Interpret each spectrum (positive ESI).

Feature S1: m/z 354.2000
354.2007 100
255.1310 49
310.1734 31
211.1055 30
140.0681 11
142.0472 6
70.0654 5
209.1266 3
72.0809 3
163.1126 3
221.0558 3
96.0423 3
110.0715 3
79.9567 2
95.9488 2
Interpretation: Likely formula C15H29N3O5 ([M+Na]+, ion C15H29N3NaO5+). Retention time: 1.8 min.
Peak assignments: 354.2007 C15H29N3NaO5+ (precursor) | 310.1734 C13H25N3NaO4+ loss of C2H4O | 255.1310 C10H20N2NaO4+ loss of C5H9NO | 211.1055 C8H16N2NaO3+ | 209.1266 C9H18N2NaO2+ | 163.1126 C11H15O+ | 142.0472 C4H9NNaO3+ | 140.0681 C5H11NNaO2+ | 110.0715 C5H8N3+ | 96.0423 C3H7NNaO+ | 72.0809 C4H10N+ | 70.0654 C4H8N+

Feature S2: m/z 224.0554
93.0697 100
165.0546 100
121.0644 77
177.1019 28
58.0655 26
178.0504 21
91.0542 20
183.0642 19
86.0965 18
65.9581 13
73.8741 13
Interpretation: Best formula C10H9NO5 as [M+H]+; not identified further. Retention time: 1.8 min.
Peak assignments: 178.0504 C9H8NO3+ loss of CH2O2 | 165.0546 C9H9O3+ loss of CHNO2 | 121.0644 C8H9O+ | 93.0697 C7H9+ | 91.0542 C7H7+

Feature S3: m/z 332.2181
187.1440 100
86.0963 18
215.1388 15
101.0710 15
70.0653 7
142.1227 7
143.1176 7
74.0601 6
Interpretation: Likely formula C15H29N3O5 ([M+H]+, ion C15H30N3O5+). Retention time: 1.8 min.
Chance of each structure for C15H29N3O5 [M+H]+: Thr-Leu-Val, CC(C)CC(NC(=O)C(N)C(C)O)C(=O)NC(C(=O)O)C(C)C, p=0.16 | Thr-Ile-Val, CCC(C)C(NC(=O)C(N)C(C)O)C(=O)NC(C(=O)O)C(C)C, p=0.11 | something else, p=0.73
Peak assignments: 215.1388 C10H19N2O3+ | 187.1440 C9H19N2O2+ | 143.1176 C7H15N2O+ | 142.1227 C8H16NO+ | 101.0710 C4H9N2O+ | 86.0963 C5H12N+ | 74.0601 C3H8NO+ | 70.0653 C4H8N+

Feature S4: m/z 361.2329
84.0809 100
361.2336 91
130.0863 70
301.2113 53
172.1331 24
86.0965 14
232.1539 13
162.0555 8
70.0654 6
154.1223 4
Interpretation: Likely formula C17H32N2O6 ([M+H]+, ion C17H33N2O6+). Retention time: 1.8 min.
Peak assignments: 361.2336 C17H33N2O6+ (precursor) | 301.2113 C15H29N2O4+ loss of C2H4O2 | 232.1539 C11H22NO4+ | 172.1331 C9H18NO2+ | 162.0555 C9H8NO2+ | 154.1223 C9H16NO+ | 130.0863 C6H12NO2+ | 86.0965 C5H12N+ | 84.0809 C5H10N+ | 70.0654 C4H8N+

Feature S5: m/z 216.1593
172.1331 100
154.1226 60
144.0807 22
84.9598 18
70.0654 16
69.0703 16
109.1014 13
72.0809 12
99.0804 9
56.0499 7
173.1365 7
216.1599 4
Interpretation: Likely formula C11H21NO3 ([M+H]+, ion C11H22NO3+). Retention time: 1.9 min.
Peak assignments: 216.1599 C11H22NO3+ (precursor) | 172.1331 C9H18NO2+ loss of C2H4O | 154.1226 C9H16NO+ loss of C2H6O2 | 109.1014 C8H13+ | 99.0804 C6H11O+ | 72.0809 C4H10N+ | 70.0654 C4H8N+ | 69.0703 C5H9+ | 56.0499 C3H6N+

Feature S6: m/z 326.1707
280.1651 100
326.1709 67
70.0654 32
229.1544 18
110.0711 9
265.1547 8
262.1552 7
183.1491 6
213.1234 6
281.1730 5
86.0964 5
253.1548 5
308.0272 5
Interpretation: Likely formula C15H23N3O5 ([M+H]+, ion C15H24N3O5+). Retention time: 1.9 min.
Peak assignments: 326.1709 C15H24N3O5+ (precursor) | 280.1651 C14H22N3O3+ loss of CH2O2 | 265.1547 C14H21N2O3+ loss of CH3NO2 | 262.1552 C14H20N3O2+ loss of CH2O2 + H2O | 253.1548 C13H21N2O3+ loss of C2H3NO2 | 229.1544 C11H21N2O3+ loss of C4H3NO2 | 213.1234 C10H17N2O3+ | 183.1491 C10H19N2O+ | 110.0711 C5H8N3+ | 86.0964 C5H12N+ | 70.0654 C4H8N+

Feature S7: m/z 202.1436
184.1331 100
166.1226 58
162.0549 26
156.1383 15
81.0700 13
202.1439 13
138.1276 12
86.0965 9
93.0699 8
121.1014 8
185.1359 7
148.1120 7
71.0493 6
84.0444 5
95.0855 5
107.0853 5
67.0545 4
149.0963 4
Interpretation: Likely formula C10H19NO3 ([M+H]+, ion C10H20NO3+). Retention time: 1.9 min.
Chance of each structure for C10H19NO3 [M+H]+: 10-amino-9-oxodecanoic acid, NCC(=O)CCCCCCCC(=O)O, p=0.10 | something else, p=0.90
Peak assignments: 202.1439 C10H20NO3+ (precursor) | 184.1331 C10H18NO2+ loss of H2O | 166.1226 C10H16NO+ loss of 2 H2O | 156.1383 C9H18NO+ loss of CH2O2 | 149.0963 C10H13O+ loss of 2 H2O + NH3 | 148.1120 C10H14N+ loss of 3 H2O | 138.1276 C9H16N+ loss of CH2O2 + H2O | 121.1014 C9H13+ loss of CH7NO3 | 107.0853 C8H11+ loss of C2H9NO3 | 95.0855 C7H11+ | 93.0699 C7H9+ | 86.0965 C5H12N+ | 84.0444 C4H6NO+ | 81.0700 C6H9+ | 71.0493 C4H7O+ | 67.0545 C5H7+

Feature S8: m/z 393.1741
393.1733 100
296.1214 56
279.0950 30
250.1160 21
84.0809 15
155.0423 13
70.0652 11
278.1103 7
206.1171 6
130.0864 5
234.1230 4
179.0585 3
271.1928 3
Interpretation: Likely formula C16H26N4O6 ([M+Na]+, ion C16H26N4NaO6+). Retention time: 1.9 min.
Peak assignments: 393.1733 C16H26N4NaO6+ (precursor) | 296.1214 C11H19N3NaO5+ loss of C5H7NO | 279.0950 C11H16N2NaO5+ | 278.1103 C11H17N3NaO4+ | 250.1160 C10H17N3NaO3+ | 234.1230 C12H16N3O2+ | 206.1171 C12H16NO2+ | 155.0423 C4H8N2NaO3+ | 130.0864 C6H12NO2+ | 84.0809 C5H10N+ | 70.0652 C4H8N+

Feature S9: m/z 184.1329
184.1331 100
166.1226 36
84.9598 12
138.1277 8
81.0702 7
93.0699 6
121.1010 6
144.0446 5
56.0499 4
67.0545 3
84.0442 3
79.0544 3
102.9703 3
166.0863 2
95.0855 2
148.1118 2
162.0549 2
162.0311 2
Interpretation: Ion formula C10H18NO2+; adduct and structure open. Possibly an in-source product of S7. Retention time: 1.9 min.
Peak assignments: 184.1331 C10H18NO2+ (precursor) | 166.1226 C10H16NO+ loss of H2O | 148.1118 C10H14N+ loss of 2 H2O | 138.1277 C9H16N+ loss of CH2O2 | 121.1010 C9H13+ loss of CH5NO2 | 95.0855 C7H11+ loss of C3H7NO2 | 93.0699 C7H9+ loss of C3H9NO2 | 84.0442 C4H6NO+ | 81.0702 C6H9+ | 79.0544 C6H7+ | 67.0545 C5H7+ | 56.0499 C3H6N+

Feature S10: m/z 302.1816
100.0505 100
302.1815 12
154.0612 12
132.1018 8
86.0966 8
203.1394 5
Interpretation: Tentative composition C12H24N5O4+. Retention time: 1.9 min.
Peak assignments: 302.1815 C12H24N5O4+ (precursor) | 203.1394 C9H19N2O3+ loss of C3H5N3O | 154.0612 C6H8N3O2+ | 132.1018 C6H14NO2+ | 100.0505 C3H6N3O+ | 86.0966 C5H12N+

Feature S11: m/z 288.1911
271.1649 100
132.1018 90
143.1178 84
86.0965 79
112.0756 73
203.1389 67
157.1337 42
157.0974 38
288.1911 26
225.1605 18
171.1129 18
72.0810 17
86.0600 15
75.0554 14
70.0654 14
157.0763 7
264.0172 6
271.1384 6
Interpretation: Likely formula C13H25N3O4 ([M+H]+, ion C13H26N3O4+). Likely class: Carboxylic acids and derivatives. Retention time: 1.9 min.
Peak assignments: 288.1911 C13H26N3O4+ (precursor) | 271.1649 C13H23N2O4+ loss of NH3 | 225.1605 C12H21N2O2+ loss of CH5NO2 | 203.1389 C9H19N2O3+ loss of C4H7NO | 171.1129 C8H15N2O2+ | 157.1337 C8H17N2O+ | 157.0974 C7H13N2O2+ | 157.0763 C10H9N2+ | 143.1178 C7H15N2O+ | 132.1018 C6H14NO2+ | 112.0756 C6H10NO+ | 86.0965 C5H12N+ | 86.0600 C4H8NO+ | 75.0554 C2H7N2O+ | 72.0810 C4H10N+ | 70.0654 C4H8N+

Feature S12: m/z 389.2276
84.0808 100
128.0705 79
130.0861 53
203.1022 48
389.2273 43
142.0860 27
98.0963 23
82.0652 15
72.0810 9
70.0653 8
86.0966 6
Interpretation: Likely formula C18H32N2O7 ([M+H]+, ion C18H33N2O7+). Likely class: Carboxylic acids and derivatives. Retention time: 1.9 min.
Peak assignments: 389.2273 C18H33N2O7+ (precursor) | 203.1022 C8H15N2O4+ | 142.0860 C7H12NO2+ | 130.0861 C6H12NO2+ | 128.0705 C6H10NO2+ | 98.0963 C6H12N+ | 86.0966 C5H12N+ | 84.0808 C5H10N+ | 82.0652 C5H8N+ | 72.0810 C4H10N+ | 70.0653 C4H8N+

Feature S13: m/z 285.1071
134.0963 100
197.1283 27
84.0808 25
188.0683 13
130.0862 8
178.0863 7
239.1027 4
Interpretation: Ion C12H17N2O6+; neutral C12H16N2O6, RDBE 6; structure open. Retention time: 1.9 min.
Peak assignments: 239.1027 C11H15N2O4+ loss of CH2O2 | 197.1283 C10H17N2O2+ loss of C2O4 | 178.0863 C10H12NO2+ | 134.0963 C9H12N+ | 130.0862 C6H12NO2+ | 84.0808 C5H10N+

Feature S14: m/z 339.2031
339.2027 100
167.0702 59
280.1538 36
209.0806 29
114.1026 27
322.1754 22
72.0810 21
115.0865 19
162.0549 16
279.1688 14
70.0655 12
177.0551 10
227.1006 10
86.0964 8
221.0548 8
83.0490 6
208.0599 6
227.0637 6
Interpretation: Likely formula C16H26N4O4 ([M+H]+, ion C16H27N4O4+). Retention time: 2.0 min.
Chance of each structure for C16H26N4O4 [M+H]+: COc1cc(CCC(=O)NCCCCN=C(N)N)cc(OC)c1O (in silico), p=0.12 | something else, p=0.88
Peak assignments: 339.2027 C16H27N4O4+ (precursor) | 322.1754 C16H24N3O4+ loss of NH3 | 280.1538 C15H22NO4+ loss of CH5N3 | 209.0806 C11H13O4+ | 208.0599 C10H10NO4+ | 177.0551 C10H9O3+ | 167.0702 C9H11O3+ | 162.0549 C9H8NO2+ | 115.0865 C5H11N2O+ | 114.1026 C5H12N3+ | 86.0964 C5H12N+ | 83.0490 C5H7O+ | 72.0810 C4H10N+ | 70.0655 C4H8N+

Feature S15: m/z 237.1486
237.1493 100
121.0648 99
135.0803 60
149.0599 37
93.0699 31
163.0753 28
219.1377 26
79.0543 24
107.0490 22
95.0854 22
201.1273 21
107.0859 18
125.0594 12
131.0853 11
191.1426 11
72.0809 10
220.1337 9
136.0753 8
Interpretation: Ion formula C14H21O3+; adduct and structure open. Retention time: 2.0 min.
Peak assignments: 237.1493 C14H21O3+ (precursor) | 219.1377 C14H19O2+ loss of H2O | 201.1273 C14H17O+ loss of 2 H2O | 191.1426 C13H19O+ loss of CH2O2 | 163.0753 C10H11O2+ loss of C4H10O | 149.0599 C9H9O2+ loss of C5H12O | 135.0803 C9H11O+ | 131.0853 C10H11+ | 125.0594 C7H9O2+ | 121.0648 C8H9O+ | 107.0859 C8H11+ | 107.0490 C7H7O+ | 95.0854 C7H11+ | 93.0699 C7H9+ | 79.0543 C6H7+

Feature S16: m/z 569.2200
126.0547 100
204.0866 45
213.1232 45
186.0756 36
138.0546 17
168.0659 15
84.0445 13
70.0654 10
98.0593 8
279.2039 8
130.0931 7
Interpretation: Ion formula C22H37N2O15+; adduct and structure open. Likely class: Organooxygen compounds. Retention time: 2.0 min.
Peak assignments: 213.1232 C10H17N2O3+ | 204.0866 C8H14NO5+ | 186.0756 C8H12NO4+ | 168.0659 C8H10NO3+ | 138.0546 C7H8NO2+ | 126.0547 C6H8NO2+ | 98.0593 C5H8NO+ | 84.0445 C4H6NO+ | 70.0654 C4H8N+

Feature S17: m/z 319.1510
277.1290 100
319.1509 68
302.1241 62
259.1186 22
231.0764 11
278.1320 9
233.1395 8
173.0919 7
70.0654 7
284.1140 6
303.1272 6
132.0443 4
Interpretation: Tentative composition C14H19N6O3+. Retention time: 2.0 min.
Peak assignments: 319.1509 C14H19N6O3+ (precursor) | 302.1241 C14H16N5O3+ loss of NH3 | 284.1140 C14H14N5O2+ loss of H2O + NH3 | 277.1290 C13H17N4O3+ loss of CH2N2 | 259.1186 C13H15N4O2+ loss of CH4N2O | 233.1395 C12H17N4O+ loss of C2H2N2O2 | 231.0764 C12H11N2O3+ loss of C2H8N4 | 173.0919 C7H13N2O3+ | 132.0443 C8H6NO+ | 70.0654 C4H8N+

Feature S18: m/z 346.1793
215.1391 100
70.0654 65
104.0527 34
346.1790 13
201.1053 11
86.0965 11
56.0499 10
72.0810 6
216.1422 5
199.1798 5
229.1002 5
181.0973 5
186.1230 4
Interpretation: Likely formula C15H27N3O4S ([M+H]+, ion C15H28N3O4S+). Retention time: 2.0 min.
Chance of each structure for C15H27N3O4S [M+H]+: Met-Pro-Val, CSCCC(N)C(=O)N1CCCC1C(=O)NC(C(=O)O)C(C)C, p=0.32 | something else, p=0.68
Peak assignments: 346.1790 C15H28N3O4S+ (precursor) | 229.1002 C10H17N2O2S+ | 215.1391 C10H19N2O3+ | 201.1053 C9H17N2OS+ | 199.1798 C11H23N2O+ | 186.1230 C8H16N3O2+ | 181.0973 C9H13N2O2+ | 104.0527 C4H10NS+ | 86.0965 C5H12N+ | 72.0810 C4H10N+ | 70.0654 C4H8N+ | 56.0499 C3H6N+

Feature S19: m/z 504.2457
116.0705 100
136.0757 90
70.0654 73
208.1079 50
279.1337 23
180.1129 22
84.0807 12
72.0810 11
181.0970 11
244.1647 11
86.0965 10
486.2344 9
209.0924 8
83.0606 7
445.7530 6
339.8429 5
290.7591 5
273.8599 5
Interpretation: Likely formula C24H33N5O7 ([M+H]+, ion C24H34N5O7+). Likely class: Polypeptides. Retention time: 2.0 min.
Chance of each structure for C24H33N5O7 [M+H]+: NC(=O)CCC(N)C(=O)N1CCCC1C(=O)NC(Cc1ccc(O)cc1)C(=O)N1CCCC1C(=O)O (in silico), p=0.21 | something else, p=0.79
Peak assignments: 486.2344 C24H32N5O6+ loss of H2O | 279.1337 C14H19N2O4+ | 244.1647 C11H22N3O3+ | 209.0924 C10H13N2O3+ | 208.1079 C10H14N3O2+ | 181.0970 C9H13N2O2+ | 180.1129 C9H14N3O+ | 136.0757 C8H10NO+ | 116.0705 C5H10NO2+ | 86.0965 C5H12N+ | 84.0807 C5H10N+ | 83.0606 C4H7N2+ | 72.0810 C4H10N+ | 70.0654 C4H8N+

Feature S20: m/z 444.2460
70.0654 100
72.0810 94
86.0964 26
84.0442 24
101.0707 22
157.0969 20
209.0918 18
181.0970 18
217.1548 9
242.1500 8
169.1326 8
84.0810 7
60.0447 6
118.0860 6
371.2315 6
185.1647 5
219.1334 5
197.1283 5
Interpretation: Likely formula C19H33N5O7 ([M+H]+, ion C19H34N5O7+). Retention time: 2.1 min.
Peak assignments: 242.1500 C11H20N3O3+ | 219.1334 C9H19N2O4+ | 217.1548 C10H21N2O3+ | 209.0918 C10H13N2O3+ | 197.1283 C10H17N2O2+ | 185.1647 C10H21N2O+ | 181.0970 C9H13N2O2+ | 169.1326 C9H17N2O+ | 157.0969 C7H13N2O2+ | 118.0860 C5H12NO2+ | 101.0707 C4H9N2O+ | 86.0964 C5H12N+ | 84.0810 C5H10N+ | 84.0442 C4H6NO+ | 72.0810 C4H10N+ | 70.0654 C4H8N+ | 60.0447 C2H6NO+

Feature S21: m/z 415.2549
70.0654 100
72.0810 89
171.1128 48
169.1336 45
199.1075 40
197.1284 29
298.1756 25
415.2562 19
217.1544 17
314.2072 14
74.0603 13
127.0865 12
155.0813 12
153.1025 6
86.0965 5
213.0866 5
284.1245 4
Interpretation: Likely formula C19H34N4O6 ([M+H]+, ion C19H35N4O6+). Likely class: Polypeptides. Retention time: 2.1 min.
Chance of each structure for C19H34N4O6 [M+H]+: CC(C)C(NC(=O)C(NC(=O)C1CCCN1C(=O)C(N)C(C)O)C(C)C)C(=O)O (in silico), p=0.21 | something else, p=0.79
Peak assignments: 415.2562 C19H35N4O6+ (precursor) | 314.2072 C15H28N3O4+ | 298.1756 C14H24N3O4+ | 284.1245 C12H18N3O5+ | 217.1544 C10H21N2O3+ | 213.0866 C9H13N2O4+ | 199.1075 C9H15N2O3+ | 197.1284 C10H17N2O2+ | 171.1128 C8H15N2O2+ | 169.1336 C9H17N2O+ | 155.0813 C7H11N2O2+ | 153.1025 C8H13N2O+ | 127.0865 C6H11N2O+ | 86.0965 C5H12N+ | 74.0603 C3H8NO+ | 72.0810 C4H10N+ | 70.0654 C4H8N+

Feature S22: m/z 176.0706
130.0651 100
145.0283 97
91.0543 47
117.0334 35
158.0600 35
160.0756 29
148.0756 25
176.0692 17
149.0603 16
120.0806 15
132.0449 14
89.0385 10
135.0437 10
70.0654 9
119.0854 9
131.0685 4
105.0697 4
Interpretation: Ion formula C10H10NO2+; adduct and structure open. Retention time: 2.1 min.
Peak assignments: 176.0692 C10H10NO2+ (precursor) | 158.0600 C10H8NO+ loss of H2O | 149.0603 C9H9O2+ loss of HCN | 148.0756 C9H10NO+ loss of CO | 145.0283 C9H5O2+ loss of CH5N | 135.0437 C8H7O2+ loss of C2H3N | 132.0449 C8H6NO+ loss of C2H4O | 130.0651 C9H8N+ loss of CH2O2 | 120.0806 C8H10N+ loss of C2O2 | 117.0334 C8H5O+ loss of C2H5NO | 105.0697 C8H9+ loss of C2HNO2 | 91.0543 C7H7+ loss of C3H3NO2 | 89.0385 C7H5+ loss of C3H5NO2

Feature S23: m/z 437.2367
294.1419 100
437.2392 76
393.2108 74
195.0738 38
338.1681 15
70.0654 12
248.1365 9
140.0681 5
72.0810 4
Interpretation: Likely formula C19H34N4O6 ([M+Na]+, ion C19H34N4NaO6+). Likely class: Polypeptides. Retention time: 2.1 min.
Chance of each structure for C19H34N4O6 [M+Na]+: CC(C)C(NC(=O)C(NC(=O)C1CCCN1C(=O)C(N)C(C)O)C(C)C)C(=O)O (in silico), p=0.12 | CC(C)C(N)C(=O)N1CCCC1C(=O)NC(C(=O)NC(C(=O)O)C(C)C)C(C)O (in silico), p=0.04 | something else, p=0.84
Peak assignments: 437.2392 C19H34N4NaO6+ (precursor) | 393.2108 C17H30N4NaO5+ loss of C2H4O | 338.1681 C14H25N3NaO5+ loss of C5H9NO | 294.1419 C12H21N3NaO4+ | 248.1365 C11H19N3NaO2+ | 195.0738 C7H12N2NaO3+ | 140.0681 C5H11NNaO2+ | 72.0810 C4H10N+ | 70.0654 C4H8N+

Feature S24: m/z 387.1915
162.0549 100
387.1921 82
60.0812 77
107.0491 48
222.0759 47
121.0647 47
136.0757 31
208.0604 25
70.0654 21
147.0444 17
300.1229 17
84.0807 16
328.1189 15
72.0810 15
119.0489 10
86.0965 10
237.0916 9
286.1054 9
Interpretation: Likely formula C21H27N2O5 ([M]+, ion C21H27N2O5+). Likely class: Carboxylic acids and derivatives. Retention time: 2.2 min.
Chance of each structure for C21H27N2O5 [M]+: C[N+](C)(C)C(Cc1ccc(O)cc1)C(=O)NC(Cc1ccc(O)cc1)C(=O)O (in silico), p=0.22 | something else, p=0.78
Peak assignments: 387.1921 C21H27N2O5+ (precursor) | 328.1189 C18H18NO5+ loss of C3H9N | 300.1229 C17H18NO4+ loss of C4H9NO | 237.0916 C16H13O2+ | 222.0759 C11H12NO4+ | 208.0604 C10H10NO4+ | 162.0549 C9H8NO2+ | 147.0444 C9H7O2+ | 136.0757 C8H10NO+ | 121.0647 C8H9O+ | 119.0489 C8H7O+ | 107.0491 C7H7O+ | 86.0965 C5H12N+ | 84.0807 C5H10N+ | 72.0810 C4H10N+ | 70.0654 C4H8N+ | 60.0812 C3H10N+

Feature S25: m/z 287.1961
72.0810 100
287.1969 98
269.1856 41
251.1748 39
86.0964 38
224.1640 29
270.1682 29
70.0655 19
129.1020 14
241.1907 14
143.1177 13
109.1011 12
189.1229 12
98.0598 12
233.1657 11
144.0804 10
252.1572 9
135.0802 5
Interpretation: Likely formula C14H26N2O4 ([M+H]+, ion C14H27N2O4+). Retention time: 2.2 min.
Peak assignments: 287.1969 C14H27N2O4+ (precursor) | 269.1856 C14H25N2O3+ loss of H2O | 251.1748 C14H23N2O2+ loss of 2 H2O | 241.1907 C13H25N2O2+ loss of CH2O2 | 233.1657 C14H21N2O+ loss of 3 H2O | 224.1640 C13H22NO2+ loss of CH5NO2 | 189.1229 C8H17N2O3+ loss of C6H10O | 144.0804 C10H10N+ | 143.1177 C7H15N2O+ | 135.0802 C9H11O+ | 129.1020 C6H13N2O+ | 109.1011 C8H13+ | 98.0598 C5H8NO+ | 86.0964 C5H12N+ | 72.0810 C4H10N+ | 70.0655 C4H8N+

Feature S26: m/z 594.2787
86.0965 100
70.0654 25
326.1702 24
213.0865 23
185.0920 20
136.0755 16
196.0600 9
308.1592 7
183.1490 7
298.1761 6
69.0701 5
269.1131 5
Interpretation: Likely formula C27H39N5O10 ([M+H]+, ion C27H40N5O10+). Likely class: Polypeptides. Retention time: 2.2 min.
Chance of each structure for C27H39N5O10 [M+H]+: CCC(C)C(NC(=O)C1CCCN1C(=O)C(N)CC(=O)O)C(=O)NC(Cc1ccc(O)cc1)C(=O)NC(CO)C(=O)O (in silico), p=0.19 | something else, p=0.81
Peak assignments: 326.1702 C15H24N3O5+ | 308.1592 C15H22N3O4+ | 298.1761 C14H24N3O4+ | 269.1131 C12H17N2O5+ | 213.0865 C9H13N2O4+ | 196.0600 C9H10NO4+ | 185.0920 C8H13N2O3+ | 183.1490 C10H19N2O+ | 136.0755 C8H10NO+ | 86.0965 C5H12N+ | 70.0654 C4H8N+ | 69.0701 C5H9+

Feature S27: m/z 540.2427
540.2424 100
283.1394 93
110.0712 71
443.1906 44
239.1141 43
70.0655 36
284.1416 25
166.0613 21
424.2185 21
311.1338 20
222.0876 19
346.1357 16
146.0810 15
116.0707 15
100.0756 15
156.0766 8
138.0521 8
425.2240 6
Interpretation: Likely formula C25H35N5O7 ([M+Na]+, ion C25H35N5NaO7+). Retention time: 2.2 min.
Chance of each structure for C25H35N5O7 [M+Na]+: O=C1CCC(C(=O)N2CCCC2C(=O)N2CCCC2C(=O)N2CCCC2C(=O)N2CCCC2C(=O)O)N1 (in silico), p=0.17 | something else, p=0.83
Peak assignments: 540.2424 C25H35N5NaO7+ (precursor) | 283.1394 C12H19N4O4+ | 239.1141 C10H15N4O3+ | 222.0876 C10H12N3O3+ | 166.0613 C7H8N3O2+ | 156.0766 C6H10N3O2+ | 146.0810 C6H12NO3+ | 138.0521 C5H9NNaO2+ | 116.0707 C5H10NO2+ | 110.0712 C5H8N3+ | 100.0756 C5H10NO+ | 70.0655 C4H8N+

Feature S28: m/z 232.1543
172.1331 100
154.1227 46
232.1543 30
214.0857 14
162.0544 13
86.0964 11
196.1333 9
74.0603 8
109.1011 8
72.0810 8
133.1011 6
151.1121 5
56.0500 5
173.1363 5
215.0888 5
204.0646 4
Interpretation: Ion formula C11H22NO4+; adduct and structure open. Retention time: 2.2 min.
Peak assignments: 232.1543 C11H22NO4+ (precursor) | 196.1333 C11H18NO2+ loss of 2 H2O | 172.1331 C9H18NO2+ loss of C2H4O2 | 154.1227 C9H16NO+ loss of C2H6O3 | 151.1121 C10H15O+ loss of CH7NO3 | 133.1011 C10H13+ loss of CH9NO4 | 109.1011 C8H13+ | 86.0964 C5H12N+ | 74.0603 C3H8NO+ | 72.0810 C4H10N+ | 56.0500 C3H6N+

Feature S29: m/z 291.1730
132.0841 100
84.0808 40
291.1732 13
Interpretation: Likely formula C13H26N2O3S ([M+H]+, ion C13H27N2O3S+). Likely class: Carboxylic acids and derivatives. Retention time: 2.3 min.
Peak assignments: 291.1732 C13H27N2O3S+ (precursor) | 132.0841 C6H14NS+ | 84.0808 C5H10N+

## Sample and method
Species: Homo sapiens
MS platform: Q Exactive
Preparation in this study: Fecal samples resuspended in 5 or 50 percent ACN or MeOH; Q Exactive LC-MS/MS.
Extract: 5% acetonitrile
Material: feces
Project: Fecal characterization test dataset
